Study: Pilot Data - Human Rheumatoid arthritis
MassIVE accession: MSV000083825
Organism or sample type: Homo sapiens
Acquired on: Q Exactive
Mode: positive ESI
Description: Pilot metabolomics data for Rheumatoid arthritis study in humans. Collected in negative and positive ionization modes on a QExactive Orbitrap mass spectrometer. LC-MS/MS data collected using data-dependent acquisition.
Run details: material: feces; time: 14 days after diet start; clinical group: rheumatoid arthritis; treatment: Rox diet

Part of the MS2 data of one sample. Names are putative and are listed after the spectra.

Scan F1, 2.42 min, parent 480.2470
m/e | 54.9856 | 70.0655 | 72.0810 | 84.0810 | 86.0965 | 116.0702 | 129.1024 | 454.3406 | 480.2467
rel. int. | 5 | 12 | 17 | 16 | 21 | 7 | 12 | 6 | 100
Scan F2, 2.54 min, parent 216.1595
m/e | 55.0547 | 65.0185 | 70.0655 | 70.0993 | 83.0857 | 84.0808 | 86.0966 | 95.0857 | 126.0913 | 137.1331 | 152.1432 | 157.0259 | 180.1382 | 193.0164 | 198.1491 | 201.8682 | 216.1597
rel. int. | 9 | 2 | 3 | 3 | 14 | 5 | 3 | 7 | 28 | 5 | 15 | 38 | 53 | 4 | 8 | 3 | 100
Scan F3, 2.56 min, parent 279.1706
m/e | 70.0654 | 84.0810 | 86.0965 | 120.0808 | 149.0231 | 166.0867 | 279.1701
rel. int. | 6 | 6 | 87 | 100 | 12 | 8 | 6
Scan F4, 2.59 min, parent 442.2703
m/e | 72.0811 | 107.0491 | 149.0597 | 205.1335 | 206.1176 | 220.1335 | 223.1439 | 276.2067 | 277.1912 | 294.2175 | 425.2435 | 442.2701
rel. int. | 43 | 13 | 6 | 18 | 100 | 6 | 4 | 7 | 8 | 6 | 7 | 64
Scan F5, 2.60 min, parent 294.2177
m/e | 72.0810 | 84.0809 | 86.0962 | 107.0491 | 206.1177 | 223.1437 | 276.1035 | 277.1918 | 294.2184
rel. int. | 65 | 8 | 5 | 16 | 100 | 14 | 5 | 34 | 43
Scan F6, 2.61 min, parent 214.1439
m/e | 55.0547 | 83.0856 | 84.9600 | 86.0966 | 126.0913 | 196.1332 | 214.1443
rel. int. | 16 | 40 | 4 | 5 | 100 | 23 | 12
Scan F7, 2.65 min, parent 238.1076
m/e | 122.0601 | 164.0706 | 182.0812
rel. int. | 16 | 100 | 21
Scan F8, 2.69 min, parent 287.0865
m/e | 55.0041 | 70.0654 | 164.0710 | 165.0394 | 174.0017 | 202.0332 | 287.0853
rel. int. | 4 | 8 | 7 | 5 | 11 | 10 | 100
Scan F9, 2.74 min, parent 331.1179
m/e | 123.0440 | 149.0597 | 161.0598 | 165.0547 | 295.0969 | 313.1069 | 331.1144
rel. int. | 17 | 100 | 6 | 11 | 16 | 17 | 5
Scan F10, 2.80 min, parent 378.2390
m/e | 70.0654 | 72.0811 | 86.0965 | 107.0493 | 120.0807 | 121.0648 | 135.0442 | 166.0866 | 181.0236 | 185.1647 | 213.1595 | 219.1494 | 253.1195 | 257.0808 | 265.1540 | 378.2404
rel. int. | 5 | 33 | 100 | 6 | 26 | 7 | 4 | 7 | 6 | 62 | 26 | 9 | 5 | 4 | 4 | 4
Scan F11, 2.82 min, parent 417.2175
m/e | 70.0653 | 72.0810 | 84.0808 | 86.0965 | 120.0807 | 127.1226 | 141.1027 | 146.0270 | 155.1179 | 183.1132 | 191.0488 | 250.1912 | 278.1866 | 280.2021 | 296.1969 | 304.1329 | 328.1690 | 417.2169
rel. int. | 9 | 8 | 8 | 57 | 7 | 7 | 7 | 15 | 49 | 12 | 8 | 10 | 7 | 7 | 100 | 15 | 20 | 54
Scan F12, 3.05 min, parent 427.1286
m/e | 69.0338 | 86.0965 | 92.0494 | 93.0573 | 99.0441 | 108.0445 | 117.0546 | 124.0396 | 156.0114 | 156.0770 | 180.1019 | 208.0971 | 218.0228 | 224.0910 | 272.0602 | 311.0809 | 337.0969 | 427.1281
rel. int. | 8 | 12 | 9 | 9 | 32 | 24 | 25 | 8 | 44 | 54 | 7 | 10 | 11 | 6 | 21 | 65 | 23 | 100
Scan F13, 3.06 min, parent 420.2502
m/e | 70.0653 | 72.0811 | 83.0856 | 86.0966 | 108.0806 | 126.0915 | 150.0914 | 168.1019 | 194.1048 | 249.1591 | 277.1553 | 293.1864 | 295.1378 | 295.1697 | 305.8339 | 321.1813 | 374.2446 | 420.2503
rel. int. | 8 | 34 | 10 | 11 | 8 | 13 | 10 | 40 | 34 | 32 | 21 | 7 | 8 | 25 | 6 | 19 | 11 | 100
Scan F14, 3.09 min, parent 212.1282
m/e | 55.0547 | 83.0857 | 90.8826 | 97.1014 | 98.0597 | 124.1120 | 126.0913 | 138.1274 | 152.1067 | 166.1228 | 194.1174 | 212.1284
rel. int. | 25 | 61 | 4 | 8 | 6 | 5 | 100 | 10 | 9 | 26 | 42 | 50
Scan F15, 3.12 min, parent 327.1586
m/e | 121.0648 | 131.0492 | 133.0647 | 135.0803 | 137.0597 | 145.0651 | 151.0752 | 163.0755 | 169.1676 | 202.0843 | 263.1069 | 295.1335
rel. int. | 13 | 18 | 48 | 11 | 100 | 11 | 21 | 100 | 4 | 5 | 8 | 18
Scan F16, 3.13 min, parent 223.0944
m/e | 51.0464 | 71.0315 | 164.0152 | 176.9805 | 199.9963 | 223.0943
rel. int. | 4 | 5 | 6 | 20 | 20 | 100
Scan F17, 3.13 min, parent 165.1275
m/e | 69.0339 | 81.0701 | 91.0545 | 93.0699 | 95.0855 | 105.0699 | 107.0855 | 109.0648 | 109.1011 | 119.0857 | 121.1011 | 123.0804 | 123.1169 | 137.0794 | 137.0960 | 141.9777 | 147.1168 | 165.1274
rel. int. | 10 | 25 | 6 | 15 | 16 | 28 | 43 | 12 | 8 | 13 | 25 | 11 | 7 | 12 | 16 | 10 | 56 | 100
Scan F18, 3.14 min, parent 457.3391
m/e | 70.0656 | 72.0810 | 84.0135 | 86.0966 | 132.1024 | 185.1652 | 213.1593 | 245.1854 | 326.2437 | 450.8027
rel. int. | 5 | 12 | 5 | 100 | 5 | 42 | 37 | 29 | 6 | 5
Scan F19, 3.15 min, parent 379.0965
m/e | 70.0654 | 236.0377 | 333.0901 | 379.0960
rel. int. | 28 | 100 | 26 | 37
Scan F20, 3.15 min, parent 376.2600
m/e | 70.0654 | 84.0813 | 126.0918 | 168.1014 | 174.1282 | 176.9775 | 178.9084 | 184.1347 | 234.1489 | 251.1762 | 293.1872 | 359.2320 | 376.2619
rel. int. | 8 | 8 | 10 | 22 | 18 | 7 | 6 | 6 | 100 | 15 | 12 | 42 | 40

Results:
F1 (480.2470): C25H35N3NaO5+; most likely C25H35N3O5 as [M+Na]+. No structure assigned. Class: Phenols. Another ion of the same compound would help confirm this. Estimated probability 0.92.
F2 (216.1595): Main product ions: 180.1382 C11H18NO+, 126.0913 C7H12NO+. The ion is C11H22NO3+. Estimated probability 1.00.
F3 (279.1706): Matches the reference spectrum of H-Leu-Phe-OH. Formula C15H22N2O3, ion [M+H]+, structure CC(C)CC(N)C(=O)NC(Cc1ccccc1)C(=O)O. The spectrum does not separate it from H-Phe-Leu-OH (CC(C)CC(NC(=O)C(N)Cc1ccccc1)C(=O)O). Class: Organic acids and derivatives > Carboxylic acids and derivatives.
F4 (442.2703): Assigned ions: 206.1176 C12H16NO2+, 205.1335 C12H17N2O+, 107.0491 C7H7O+, 72.0811 C4H10N+. C25H36N3O4+; most likely C25H35N3O4 as [M+H]+. No structure assigned. Class: Phenols. Estimated probability 0.97.
Ranked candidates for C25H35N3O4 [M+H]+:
- NCCCCN(CCCNC(=O)CCc1ccc(O)cc1)C(=O)CCc1ccc(O)cc1 (in silico): 0.17
- O=C(CCc1ccc(O)cc1)NCCCCNCCCNC(=O)CCc1ccc(O)cc1 (in silico): 0.03
- other: 0.80
F5 (294.2177): C16H28N3O2+; most likely C16H27N3O2 as [M+H]+. No structure assigned. Class: Phenols. Estimated probability 0.99.
Ranked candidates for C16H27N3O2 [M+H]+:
- NCCCCNCCCNC(=O)CCc1ccc(O)cc1 (in silico): 0.19
- NCCCNCCCCNC(=O)CCc1ccc(O)cc1 (in silico): 0.05
- other: 0.76
F6 (214.1439): The ion is C11H20NO3+.
F7 (238.1076): C12H16NO4+; most likely C12H15NO4 as [M+H]+. No structure assigned. Class: Phenylpropanoic acids.
Ranked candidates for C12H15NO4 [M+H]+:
- CCC(=O)Nc1cc(CCC(=O)O)ccc1O (in silico): 0.11
- other: 0.89
F8 (287.0865): Unassigned.
F9 (331.1179): C18H19O6+; most likely C18H18O6 as [M+H]+. No structure assigned. Class: Furanoid lignans.
Ranked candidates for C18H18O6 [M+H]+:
- 3,4-bis[(3,4-dihydroxyphenyl)methyl]oxolan-2-one, O=C1OCC(Cc2ccc(O)c(O)c2)C1Cc1ccc(O)c(O)c1: 0.13
- O=C1OCC(Cc2cc(O)cc(O)c2)C1Cc1cc(O)cc(O)c1 (in silico): 0.06
- other: 0.81
F10 (378.2390): C20H32N3O4+; most likely C20H31N3O4 as [M+H]+. No structure assigned. Class: Polypeptides.
Ranked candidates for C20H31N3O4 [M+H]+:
- Ile-Val-Phe, CCC(C)C(N)C(=O)NC(C(=O)NC(Cc1ccccc1)C(=O)O)C(C)C: 0.44
- Leu-Val-Phe, CC(C)CC(N)C(=O)NC(C(=O)NC(Cc1ccccc1)C(=O)O)C(C)C: 0.04
- Val-Ile-Phe, CCC(C)C(NC(=O)C(N)C(C)C)C(=O)NC(Cc1ccccc1)C(=O)O: 0.03
- other: 0.49
F11 (417.2175): The ion is C18H33N4O5S+.
F12 (427.1286): Fragment formulas: 311.0809 C12H15N4O4S+, 156.0770 C6H10N3O2+, 156.0114 C6H6NO2S+, 99.0441 C5H7O2+. C17H23N4O7S+; most likely C17H22N4O7S as [M+H]+. No structure assigned. Class: Benzene and substituted derivatives. Estimated probability 0.92.
Ranked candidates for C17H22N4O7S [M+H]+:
- COc1cc(NS(=O)(=O)c2ccc(NC3CC(O)C(CO)O3)cc2)nc(OC)n1 (in silico): 0.12
- other: 0.88
F13 (420.2502): The ion is C22H34N3O5+. Estimated probability 0.98.
F14 (212.1282): C11H18NO3+; most likely C11H17NO3 as [M+H]+. No structure assigned.
F15 (327.1586): The ion is C20H23O4+.
Ranked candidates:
- Secoisolariciresinol, COc1cc(CC(CO)C(CO)Cc2ccc(O)c(OC)c2)ccc1O as [M+H-2H2O]+: 0.30
- COc1ccc2c(c1)CC(C1COc3ccc(OC)cc3C1)CO2 as [M+H]+: 0.03
- other: 0.67
F16 (223.0944): No annotation.
F17 (165.1275): Peaks explained: 147.1168 C11H15+, 107.0855 C8H11+. The ion is C11H17O+. Class: Organooxygen compounds. Estimated probability 1.00.
F18 (457.3391): Main product ions: 245.1854 C12H25N2O3+, 213.1593 C11H21N2O2+, 185.1652 C10H21N2O+, 86.0966 C5H12N+. C23H45N4O5+; most likely C23H44N4O5 as [M+H]+. No structure assigned. Estimated probability 0.98.
F19 (379.0965): C17H19N2O6S+; most likely C17H18N2O6S as [M+H]+. No structure assigned. Class: Carboxylic acids and derivatives.
F20 (376.2600): C21H34N3O3+; most likely C21H33N3O3 as [M+H]+. No structure assigned.
